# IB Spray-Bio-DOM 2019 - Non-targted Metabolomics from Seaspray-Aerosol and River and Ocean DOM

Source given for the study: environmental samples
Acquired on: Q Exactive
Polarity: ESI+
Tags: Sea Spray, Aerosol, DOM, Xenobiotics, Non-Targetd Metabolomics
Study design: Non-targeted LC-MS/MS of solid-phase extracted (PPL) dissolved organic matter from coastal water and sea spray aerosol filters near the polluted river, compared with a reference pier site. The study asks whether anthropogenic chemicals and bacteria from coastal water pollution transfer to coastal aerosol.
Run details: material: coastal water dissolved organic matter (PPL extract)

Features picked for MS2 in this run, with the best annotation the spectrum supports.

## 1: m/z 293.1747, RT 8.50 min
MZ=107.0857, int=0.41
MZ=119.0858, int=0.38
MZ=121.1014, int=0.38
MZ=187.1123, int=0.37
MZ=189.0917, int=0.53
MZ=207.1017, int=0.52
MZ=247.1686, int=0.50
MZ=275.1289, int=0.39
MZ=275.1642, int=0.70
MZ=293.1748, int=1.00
Ion formula C17H25O4+; adduct and structure open.

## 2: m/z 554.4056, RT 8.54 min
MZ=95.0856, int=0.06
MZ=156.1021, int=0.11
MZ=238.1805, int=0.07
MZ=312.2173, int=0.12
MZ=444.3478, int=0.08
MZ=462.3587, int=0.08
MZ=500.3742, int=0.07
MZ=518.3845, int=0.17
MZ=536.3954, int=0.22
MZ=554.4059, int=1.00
Ion formula C31H56NO7+; adduct and structure open.

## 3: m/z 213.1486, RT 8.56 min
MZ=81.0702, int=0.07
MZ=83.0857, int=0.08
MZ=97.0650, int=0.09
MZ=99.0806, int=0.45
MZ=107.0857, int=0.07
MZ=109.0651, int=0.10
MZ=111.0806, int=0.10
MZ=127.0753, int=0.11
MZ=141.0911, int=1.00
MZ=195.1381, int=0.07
Fragment formulas: 141.0911 C8H13O2+, 99.0806 C6H11O+. Ion formula C12H21O3+; adduct and structure open.

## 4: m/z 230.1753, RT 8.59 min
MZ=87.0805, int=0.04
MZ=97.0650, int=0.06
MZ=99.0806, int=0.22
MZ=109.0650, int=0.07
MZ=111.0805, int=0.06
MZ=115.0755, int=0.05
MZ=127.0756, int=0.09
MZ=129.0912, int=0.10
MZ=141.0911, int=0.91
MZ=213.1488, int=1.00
Ion C12H24NO3+, likely [M+NH4]+ of C12H20O3; structure open.

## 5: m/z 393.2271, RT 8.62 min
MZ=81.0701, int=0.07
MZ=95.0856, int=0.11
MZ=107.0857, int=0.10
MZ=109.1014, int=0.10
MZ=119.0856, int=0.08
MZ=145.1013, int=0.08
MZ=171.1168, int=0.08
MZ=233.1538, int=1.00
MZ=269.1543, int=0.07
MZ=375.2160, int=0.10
Ion formula C22H33O6+; adduct and structure open.

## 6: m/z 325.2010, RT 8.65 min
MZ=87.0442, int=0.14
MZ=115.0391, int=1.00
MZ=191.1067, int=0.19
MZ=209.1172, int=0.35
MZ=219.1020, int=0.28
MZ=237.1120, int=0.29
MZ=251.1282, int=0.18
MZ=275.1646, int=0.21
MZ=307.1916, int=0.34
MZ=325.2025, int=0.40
Assigned ions: 307.1916 C18H27O4+, 275.1646 C17H23O3+, 237.1120 C13H17O4+, 209.1172 C12H17O3+, 191.1067 C12H15O2+, 115.0391 C5H7O3+. Ion formula C18H29O5+; adduct and structure open.

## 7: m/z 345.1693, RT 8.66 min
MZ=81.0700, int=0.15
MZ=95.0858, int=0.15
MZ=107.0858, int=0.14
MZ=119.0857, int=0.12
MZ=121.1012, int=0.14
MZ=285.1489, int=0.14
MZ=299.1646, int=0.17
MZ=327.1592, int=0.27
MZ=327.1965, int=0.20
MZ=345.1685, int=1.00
Ion formula C20H25O5+; adduct and structure open.

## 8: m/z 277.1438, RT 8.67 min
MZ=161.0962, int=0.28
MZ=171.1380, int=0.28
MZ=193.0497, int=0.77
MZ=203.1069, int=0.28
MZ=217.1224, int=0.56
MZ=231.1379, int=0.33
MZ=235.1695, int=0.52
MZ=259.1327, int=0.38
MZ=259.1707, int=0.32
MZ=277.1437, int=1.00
Peaks explained: 259.1327 C16H19O3+, 217.1224 C14H17O2+, 193.0497 C10H9O4+. Ion formula C16H21O4+; adduct and structure open.

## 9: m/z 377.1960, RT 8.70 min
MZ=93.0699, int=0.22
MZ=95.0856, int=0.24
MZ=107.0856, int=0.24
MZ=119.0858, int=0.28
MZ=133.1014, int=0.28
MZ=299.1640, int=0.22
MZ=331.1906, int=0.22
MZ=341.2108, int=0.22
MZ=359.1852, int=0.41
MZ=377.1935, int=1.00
Unassigned.

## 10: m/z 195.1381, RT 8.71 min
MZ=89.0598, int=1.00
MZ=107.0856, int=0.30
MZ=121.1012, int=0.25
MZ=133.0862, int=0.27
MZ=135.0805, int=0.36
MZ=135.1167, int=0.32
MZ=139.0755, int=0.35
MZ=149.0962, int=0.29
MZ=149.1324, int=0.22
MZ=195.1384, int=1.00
Main product ions: 139.0755 C8H11O2+, 135.0805 C9H11O+. Ion formula C12H19O2+; adduct and structure open.

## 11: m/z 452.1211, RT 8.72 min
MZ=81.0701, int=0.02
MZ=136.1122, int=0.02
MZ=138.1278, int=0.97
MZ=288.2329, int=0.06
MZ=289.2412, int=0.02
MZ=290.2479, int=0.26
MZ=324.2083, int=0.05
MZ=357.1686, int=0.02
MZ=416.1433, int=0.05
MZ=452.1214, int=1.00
Not annotated.

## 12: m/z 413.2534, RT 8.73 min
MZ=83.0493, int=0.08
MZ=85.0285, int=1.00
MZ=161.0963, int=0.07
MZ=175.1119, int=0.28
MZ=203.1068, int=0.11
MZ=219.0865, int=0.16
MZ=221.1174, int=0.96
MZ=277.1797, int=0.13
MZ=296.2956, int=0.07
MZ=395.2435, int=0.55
Ion formula probably C22H37O7+.

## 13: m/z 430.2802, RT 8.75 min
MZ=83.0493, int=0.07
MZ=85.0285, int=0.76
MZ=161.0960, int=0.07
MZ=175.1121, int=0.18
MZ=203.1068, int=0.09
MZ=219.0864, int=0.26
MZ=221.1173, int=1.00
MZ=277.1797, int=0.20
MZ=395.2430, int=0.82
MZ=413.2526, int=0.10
Ion formula C22H40NO7+; adduct and structure open.

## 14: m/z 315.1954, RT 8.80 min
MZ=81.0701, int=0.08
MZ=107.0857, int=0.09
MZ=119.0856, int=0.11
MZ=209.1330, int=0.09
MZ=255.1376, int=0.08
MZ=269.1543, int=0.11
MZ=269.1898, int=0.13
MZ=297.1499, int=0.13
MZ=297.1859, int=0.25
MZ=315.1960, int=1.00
Ion formula C20H27O3+; adduct and structure open.

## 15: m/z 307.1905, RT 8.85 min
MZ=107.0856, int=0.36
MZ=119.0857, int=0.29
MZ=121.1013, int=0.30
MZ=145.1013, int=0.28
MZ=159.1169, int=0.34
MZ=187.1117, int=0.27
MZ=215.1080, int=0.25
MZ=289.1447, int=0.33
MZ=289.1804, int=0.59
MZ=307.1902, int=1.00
Fragments: 289.1804 C18H25O3+, 159.1169 C12H15+, 121.1013 C9H13+, 107.0856 C8H11+. Ion formula C18H27O4+; adduct and structure open.

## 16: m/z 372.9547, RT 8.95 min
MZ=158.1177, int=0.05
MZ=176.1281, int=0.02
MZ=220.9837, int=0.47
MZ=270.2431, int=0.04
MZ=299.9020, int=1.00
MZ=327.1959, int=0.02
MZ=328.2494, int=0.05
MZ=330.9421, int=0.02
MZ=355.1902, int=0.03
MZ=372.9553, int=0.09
Ion C13H15Br2N2O+, likely [M+H]+ of C13H14Br2N2O; structure open.

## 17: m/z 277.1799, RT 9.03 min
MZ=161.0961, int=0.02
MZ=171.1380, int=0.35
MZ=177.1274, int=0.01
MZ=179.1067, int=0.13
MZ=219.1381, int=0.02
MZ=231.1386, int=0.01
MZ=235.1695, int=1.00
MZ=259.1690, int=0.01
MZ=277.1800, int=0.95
Assigned ions: 235.1695 C15H23O2+, 179.1067 C11H15O2+, 171.1380 C10H19O2+. Ion formula C17H25O3+; adduct and structure open.

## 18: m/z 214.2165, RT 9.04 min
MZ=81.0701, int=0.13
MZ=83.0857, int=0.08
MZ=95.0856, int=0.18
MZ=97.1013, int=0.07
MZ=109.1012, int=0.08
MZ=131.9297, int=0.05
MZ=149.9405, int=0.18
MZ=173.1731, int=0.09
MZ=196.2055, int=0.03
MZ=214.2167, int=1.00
Ion C13H28NO+, likely [M+H]+ of C13H27NO; structure open.
Candidates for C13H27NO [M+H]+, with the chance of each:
2-aminotridec-4-en-1-ol, CCCCCCCCC=CCC(N)CO (22%)
13-aminotridecan-2-one, CC(=O)CCCCCCCCCCCN (13%)
11-(oxiran-2-yl)undecan-1-amine, NCCCCCCCCCCCC1CO1 (8%)
none of these (57%)

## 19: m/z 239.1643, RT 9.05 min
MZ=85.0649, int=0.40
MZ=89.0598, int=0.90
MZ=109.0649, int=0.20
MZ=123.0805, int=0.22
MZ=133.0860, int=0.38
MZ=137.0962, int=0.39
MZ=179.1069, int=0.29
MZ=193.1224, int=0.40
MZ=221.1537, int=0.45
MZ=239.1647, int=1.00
Ion formula C14H23O3+; adduct and structure open.

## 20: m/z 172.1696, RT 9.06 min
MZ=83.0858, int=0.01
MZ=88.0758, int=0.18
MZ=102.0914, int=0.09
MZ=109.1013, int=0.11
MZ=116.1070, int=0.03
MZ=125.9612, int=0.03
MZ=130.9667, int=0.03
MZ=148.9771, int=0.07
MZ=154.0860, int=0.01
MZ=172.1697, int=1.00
Fragments: 116.1070 C6H14NO+, 109.1013 C8H13+, 102.0914 C5H12NO+, 88.0758 C4H10NO+, 83.0858 C6H11+. Ion C10H22NO+, likely [M+H]+ of C10H21NO; structure open.
Candidates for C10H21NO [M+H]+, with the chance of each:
Decanamide, CCCCCCCCCC(N)=O (19%)
none of these (81%)

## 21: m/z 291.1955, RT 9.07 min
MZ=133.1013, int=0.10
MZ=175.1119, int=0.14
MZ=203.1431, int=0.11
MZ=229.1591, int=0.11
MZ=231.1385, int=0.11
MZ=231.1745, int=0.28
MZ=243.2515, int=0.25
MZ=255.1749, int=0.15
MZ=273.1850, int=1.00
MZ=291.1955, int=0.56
Ion C18H27O3+, likely [M+H]+ of C18H26O3; structure open.

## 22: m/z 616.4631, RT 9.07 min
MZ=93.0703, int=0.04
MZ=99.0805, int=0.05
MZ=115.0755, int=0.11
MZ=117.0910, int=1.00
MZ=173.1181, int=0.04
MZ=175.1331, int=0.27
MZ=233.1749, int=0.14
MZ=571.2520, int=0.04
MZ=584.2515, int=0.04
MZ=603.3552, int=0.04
[M+NH4]+ of C30H62O11: PPG (10), CC(O)COC(C)COC(C)COC(C)COC(C)COC(C)COC(C)COC(C)COC(C)COC(C)CO, or an isomer much like it.
Candidates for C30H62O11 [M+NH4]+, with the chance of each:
PPG (10), CC(O)COC(C)COC(C)COC(C)COC(C)COC(C)COC(C)COC(C)COC(C)COC(C)CO (47%)
CC(O)COC(C)COC(C)COC(C)COC(C)COCC(C)OCC(C)OCC(C)OCC(C)OCC(C)O (10%)
none of these (43%)

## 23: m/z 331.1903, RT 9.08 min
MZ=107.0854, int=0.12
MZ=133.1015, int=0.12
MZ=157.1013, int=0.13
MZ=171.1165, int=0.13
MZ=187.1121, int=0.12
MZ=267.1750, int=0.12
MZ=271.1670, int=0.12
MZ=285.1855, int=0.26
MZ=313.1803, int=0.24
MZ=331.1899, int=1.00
Fragments: 313.1803 C20H25O3+, 285.1855 C19H25O2+. Ion formula C20H27O4+; adduct and structure open.

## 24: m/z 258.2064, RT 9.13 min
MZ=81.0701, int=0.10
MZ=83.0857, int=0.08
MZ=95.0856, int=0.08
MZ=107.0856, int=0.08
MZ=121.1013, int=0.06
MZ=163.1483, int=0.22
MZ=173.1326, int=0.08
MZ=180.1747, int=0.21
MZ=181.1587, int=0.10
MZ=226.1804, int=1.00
Ion formula C14H28NO3+; adduct and structure open.

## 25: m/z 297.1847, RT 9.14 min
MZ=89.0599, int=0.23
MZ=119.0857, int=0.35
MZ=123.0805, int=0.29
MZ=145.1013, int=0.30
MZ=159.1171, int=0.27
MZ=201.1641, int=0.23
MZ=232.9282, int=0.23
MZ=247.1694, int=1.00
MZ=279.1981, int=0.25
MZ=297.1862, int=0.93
Ion formula C20H25O2+; adduct and structure open.

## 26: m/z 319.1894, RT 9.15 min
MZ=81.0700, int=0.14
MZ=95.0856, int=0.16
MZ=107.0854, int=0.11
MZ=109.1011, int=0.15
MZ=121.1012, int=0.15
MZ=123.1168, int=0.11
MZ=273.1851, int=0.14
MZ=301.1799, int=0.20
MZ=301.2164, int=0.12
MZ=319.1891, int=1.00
Peaks explained: 301.1799 C19H25O3+, 109.1011 C8H13+, 95.0856 C7H11+. Ion formula C19H27O4+; adduct and structure open.

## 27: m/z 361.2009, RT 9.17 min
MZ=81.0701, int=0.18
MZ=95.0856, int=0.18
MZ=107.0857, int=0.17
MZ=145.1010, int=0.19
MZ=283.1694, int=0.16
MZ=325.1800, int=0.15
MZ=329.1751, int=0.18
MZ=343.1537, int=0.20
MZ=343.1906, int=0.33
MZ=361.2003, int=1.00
Ion formula C21H29O5+; adduct and structure open.

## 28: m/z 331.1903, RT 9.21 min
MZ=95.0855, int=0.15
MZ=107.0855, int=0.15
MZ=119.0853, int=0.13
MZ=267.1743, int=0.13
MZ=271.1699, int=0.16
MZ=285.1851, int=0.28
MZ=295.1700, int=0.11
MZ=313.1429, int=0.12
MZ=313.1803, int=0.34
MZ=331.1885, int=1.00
Unassigned.

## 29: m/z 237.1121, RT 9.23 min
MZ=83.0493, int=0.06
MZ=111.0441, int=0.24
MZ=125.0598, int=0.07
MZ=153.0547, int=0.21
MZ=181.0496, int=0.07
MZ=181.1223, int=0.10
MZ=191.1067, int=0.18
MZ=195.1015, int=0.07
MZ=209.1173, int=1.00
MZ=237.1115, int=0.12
Peaks explained: 209.1173 C12H17O3+, 191.1067 C12H15O2+, 153.0547 C8H9O3+, 111.0441 C6H7O2+. Ion formula C13H17O4+; adduct and structure open.

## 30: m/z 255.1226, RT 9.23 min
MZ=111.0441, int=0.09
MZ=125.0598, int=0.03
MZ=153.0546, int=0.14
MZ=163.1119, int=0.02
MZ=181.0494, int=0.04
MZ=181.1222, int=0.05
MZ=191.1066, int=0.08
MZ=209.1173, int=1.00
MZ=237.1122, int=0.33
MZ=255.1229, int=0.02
Ion formula C13H19O5+; adduct and structure open.
